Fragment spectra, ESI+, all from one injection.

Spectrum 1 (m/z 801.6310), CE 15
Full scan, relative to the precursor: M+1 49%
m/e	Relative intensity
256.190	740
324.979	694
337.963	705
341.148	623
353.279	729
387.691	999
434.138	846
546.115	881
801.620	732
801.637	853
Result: Not annotated. It comes off at 677 s.

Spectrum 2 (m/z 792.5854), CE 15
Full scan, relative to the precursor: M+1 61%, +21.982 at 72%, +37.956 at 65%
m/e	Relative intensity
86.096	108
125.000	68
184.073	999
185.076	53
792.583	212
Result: Peaks explained: 184.073 C5H15NO4P+, 86.096 C5H12N+. [M+H]+ of PC O-38:6, C46H82NO7P (rule-based lipid annotation). It comes off at 680 s.

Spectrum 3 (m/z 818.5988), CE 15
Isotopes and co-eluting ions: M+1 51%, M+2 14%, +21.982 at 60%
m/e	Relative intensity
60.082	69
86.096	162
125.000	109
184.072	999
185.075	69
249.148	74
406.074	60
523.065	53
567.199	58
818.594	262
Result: Peaks explained: 249.148 C15H21O3+, 184.072 C5H15NO4P+, 125.000 C2H6O4P+, 86.096 C5H12N+. ether phosphatidylcholine; PC O-40:7; C48H84NO7P; [M+H]+. Only the total of carbons and double bonds is known. It comes off at 684 s.

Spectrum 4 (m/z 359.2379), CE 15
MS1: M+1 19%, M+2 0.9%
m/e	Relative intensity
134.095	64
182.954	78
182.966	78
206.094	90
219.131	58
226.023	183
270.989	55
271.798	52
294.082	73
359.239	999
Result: No confident match or formula. It comes off at 699 s.

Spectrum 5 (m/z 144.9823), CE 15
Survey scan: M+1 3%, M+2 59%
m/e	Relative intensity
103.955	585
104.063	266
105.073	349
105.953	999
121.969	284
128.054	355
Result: No confident match or formula. It comes off at 718 s.

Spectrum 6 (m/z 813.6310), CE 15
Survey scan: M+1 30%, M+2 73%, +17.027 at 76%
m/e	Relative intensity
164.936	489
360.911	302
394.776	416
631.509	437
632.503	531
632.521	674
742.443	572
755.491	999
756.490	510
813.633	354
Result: No confident match or formula. It comes off at 723 s.

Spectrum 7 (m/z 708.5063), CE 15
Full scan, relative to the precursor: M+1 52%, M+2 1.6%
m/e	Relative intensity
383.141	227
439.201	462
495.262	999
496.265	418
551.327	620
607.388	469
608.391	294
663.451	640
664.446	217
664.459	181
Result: No annotation. It comes off at 749 s.

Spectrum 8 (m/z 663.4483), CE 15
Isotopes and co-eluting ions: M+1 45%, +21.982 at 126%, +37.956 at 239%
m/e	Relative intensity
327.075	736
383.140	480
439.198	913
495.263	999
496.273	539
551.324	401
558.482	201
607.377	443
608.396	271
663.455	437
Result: Fragments: 495.263 C30H40O4P+, 383.140 C22H24O4P+, 327.075 C18H16O4P+. Composition C42H64O4P+; not identified further. (p = 0.97). It comes off at 751 s.
Structure candidates for C42H63O4P [M+H]+, most likely first: Tris(2,4-di-tert-butylphenyl)phosphate, CC(C)(C)c1ccc(OP(=O)(Oc2ccc(C(C)(C)C)cc2C(C)(C)C)Oc2ccc(C(C)(C)C)cc2C(C)(C)C)c(C(C)(C)C)c1, p=22% | tris(2,6-ditert-butylphenyl) phosphate, CC(C)(C)c1cccc(C(C)(C)C)c1OP(=O)(Oc1c(C(C)(C)C)cccc1C(C)(C)C)Oc1c(C(C)(C)C)cccc1C(C)(C)C, p=4% | something else, p=74%

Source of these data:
Instrument: Waters SYNAPT G2-S
